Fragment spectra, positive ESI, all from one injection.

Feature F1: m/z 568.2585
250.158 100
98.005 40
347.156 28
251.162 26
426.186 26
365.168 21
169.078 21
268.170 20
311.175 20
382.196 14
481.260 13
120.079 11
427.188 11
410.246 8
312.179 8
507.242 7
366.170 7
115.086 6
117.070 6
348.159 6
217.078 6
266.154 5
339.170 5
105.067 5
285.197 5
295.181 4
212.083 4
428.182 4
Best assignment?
Ion C29H38N5O5S+, likely [M+H]+ of C29H37N5O5S; structure open. Likely class: Carboxylic acids and derivatives. Retention time: 279 s.
Structure candidates for C29H37N5O5S [M+H]+, most likely first: CC(C)C(NC(N)=O)C(=O)NC(Cc1ccccc1)CC(O)C(Cc1ccccc1)NC(=O)OCc1cncs1 (in silico) 0.23 | something else 0.77
Assigned peaks: 98.005 = C4H4NS+ | 115.086 = C5H11N2O+ | 117.070 = C9H9+ | 169.078 = C8H13N2S+ | 212.083 = C9H14N3OS+ | 217.078 = C12H13N2S+ | 266.154 = C18H20NO+ | 295.181 = C16H27N2OS+ | 428.182 = C27H26NO4+ loss of C2H12N4OS | 481.260 = C27H37N4O2S+ loss of C2HNO3 | 507.242 = C28H35N4O3S+ loss of CH3NO2

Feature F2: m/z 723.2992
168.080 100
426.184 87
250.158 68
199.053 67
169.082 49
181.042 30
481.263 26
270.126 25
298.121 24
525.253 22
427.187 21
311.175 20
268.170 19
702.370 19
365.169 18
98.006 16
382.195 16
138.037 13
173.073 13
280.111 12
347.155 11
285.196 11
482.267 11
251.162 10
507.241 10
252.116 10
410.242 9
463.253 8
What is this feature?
Ion C36H47N6O6S2+, likely [M+H]+ of C36H46N6O6S2; structure open. Retention time: 300 s.
Structure candidates for C36H46N6O6S2 [M+H]+, most likely first: CC(C)c1nc(CN(O)C(=O)NC(C(=O)NC(Cc2ccccc2)CC(O)C(Cc2ccccc2)NC(=O)OCc2cncs2)C(C)C)cs1 0.22 | CC(C)C(NC(=O)NCc1csc(C(C)(C)O)n1)C(=O)NC(Cc1ccccc1)CC(O)C(Cc1ccccc1)NC(=O)OCc1cncs1 (in silico) 0.14 | something else 0.64
Assigned peaks: 98.006 = C4H4NS+ | 138.037 = C7H8NS+ | 173.073 = C7H13N2OS+ | 181.042 = C8H9N2OS+ | 285.196 = C18H25N2O+

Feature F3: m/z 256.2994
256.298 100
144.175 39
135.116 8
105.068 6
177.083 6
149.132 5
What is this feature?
Composition C17H38N+; not identified further. Retention time: 331 s.
Assigned peaks: 144.175 = C9H22N+ loss of C8H16 | 256.298 = precursor

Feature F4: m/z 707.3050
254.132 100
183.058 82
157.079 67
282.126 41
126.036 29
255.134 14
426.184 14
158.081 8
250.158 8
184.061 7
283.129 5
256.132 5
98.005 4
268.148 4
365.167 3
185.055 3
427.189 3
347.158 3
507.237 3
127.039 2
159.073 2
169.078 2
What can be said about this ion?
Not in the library, but it fragments like Ritonavir (CC(C)c1nc(CN(C)C(=O)NC(C(=O)NC(Cc2ccccc2)CC(O)C(Cc2ccccc2)NC(=O)OCc2cncs2)C(C)C)cs1) offset by -14.0157 = -CH2. Formula C36H46N6O5S2, [M+H]+. Reads as one CH2 fewer (demethylated form or lower homolog). The link is tentative. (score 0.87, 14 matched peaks). Retention time: 345 s.
Assigned peaks: 98.005 = C4H4NS+ | 126.036 = C6H8NS+ | 157.079 = C7H13N2S+ | 169.078 = C8H13N2S+ | 183.058 = C8H11N2OS+ | 254.132 = C12H20N3OS+

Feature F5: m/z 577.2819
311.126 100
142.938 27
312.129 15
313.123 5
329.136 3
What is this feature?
Unknown. Retention time: 347 s.

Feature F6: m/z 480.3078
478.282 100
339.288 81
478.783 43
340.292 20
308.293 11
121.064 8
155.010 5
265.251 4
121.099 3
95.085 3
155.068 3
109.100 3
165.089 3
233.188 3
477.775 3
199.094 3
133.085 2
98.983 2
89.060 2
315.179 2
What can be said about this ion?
Fragments are those of a lysophosphatidylethanolamine. Mass fits LPE 18:1, C23H46NO7P, as [M+H]+. Retention time: 391 s.
Assigned peaks: 121.064 = C8H9O+ | 155.010 = C3H8O5P+ | 265.251 = C18H33O+ | 308.293 = C20H38NO+ loss of C3H9O6P | 339.288 = C21H39O3+ loss of C2H8NO4P

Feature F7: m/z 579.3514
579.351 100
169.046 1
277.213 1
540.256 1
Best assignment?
Ion C30H52NaO9+, likely [M+Na]+ of C30H52O9; structure open. This ion alone may not settle the call. Retention time: 429 s.
Assigned peaks: 169.046 = C6H10NaO4+ | 579.351 = precursor

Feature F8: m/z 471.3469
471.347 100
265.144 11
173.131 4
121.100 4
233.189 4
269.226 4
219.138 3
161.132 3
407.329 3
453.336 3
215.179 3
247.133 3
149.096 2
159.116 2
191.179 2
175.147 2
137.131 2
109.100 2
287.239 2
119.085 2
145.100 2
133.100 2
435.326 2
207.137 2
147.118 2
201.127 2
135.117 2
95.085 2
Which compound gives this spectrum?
Ion C30H47O4+, likely [M+H]+ of C30H46O4; structure open. Likely class: Prenol lipids. Retention time: 432 s.
Structure candidates for C30H46O4 [M+H]+, most likely first: 11-Keto-beta-boswellic acid, CC1CCC2(C)CCC3(C)C(=CC(=O)C4C5(C)CCC(O)C(C)(C(=O)O)C5CCC43C)C2C1C 0.26 | CC1(C)CCC2(C)CCC3(C)C(=CC(=O)C4C5(C)CCC(O)C(C)(C(=O)O)C5CCC43C)C2C1 0.10 | CC1CCCC2(C)CCC3(C)C(=CC(=O)C4C5(C)CCC(O)C(C)(C(=O)O)C5CCC43C)C12C 0.07 | CC1CCC2(C)CCC3(C)C(=CC(=O)C4C5(C)CCCC(C)(C(=O)OO)C5CCC43C)C2C1C 0.06 | CC1CCC2(C)CCC3(C)C(=CC(=O)C4C5(C)C(O)CCC(C)(C(=O)O)C5CCC43C)C2C1C 0.04 | something else 0.47
Assigned peaks: 95.085 = C7H11+ | 109.100 = C8H13+ | 119.085 = C9H11+ | 121.100 = C9H13+ | 133.100 = C10H13+ | 135.117 = C10H15+ | 137.131 = C10H17+ | 145.100 = C11H13+ | 149.096 = C10H13O+ | 159.116 = C12H15+ | 161.132 = C12H17+ | 173.131 = C13H17+ | 175.147 = C13H19+ | 191.179 = C14H23+ | 201.127 = C14H17O+ | 207.137 = C13H19O2+ | 215.179 = C16H23+ | 219.138 = C14H19O2+ | 233.189 = C16H25O+ | 247.133 = C15H19O3+ | 265.144 = C15H21O4+ | 269.226 = C20H29+ | 407.329 = C29H43O+ loss of CH2O2 + H2O | 453.336 = C30H45O3+ loss of H2O | 471.347 = precursor

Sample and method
Source: Homo sapiens
Instrument: maXis
Preparation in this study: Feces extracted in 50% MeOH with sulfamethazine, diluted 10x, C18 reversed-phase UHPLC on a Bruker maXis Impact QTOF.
Sample metadata: material: feces; method: C18 RP-UHPLC, Bruker maXis Impact; extract: 50% methanol; clinical group: HIV infection with opioid and methamphetamine addiction; treatment: no buffer
Dataset: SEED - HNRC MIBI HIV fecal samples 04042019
Keywords: CMI, SEED, HIV, fecal, Human
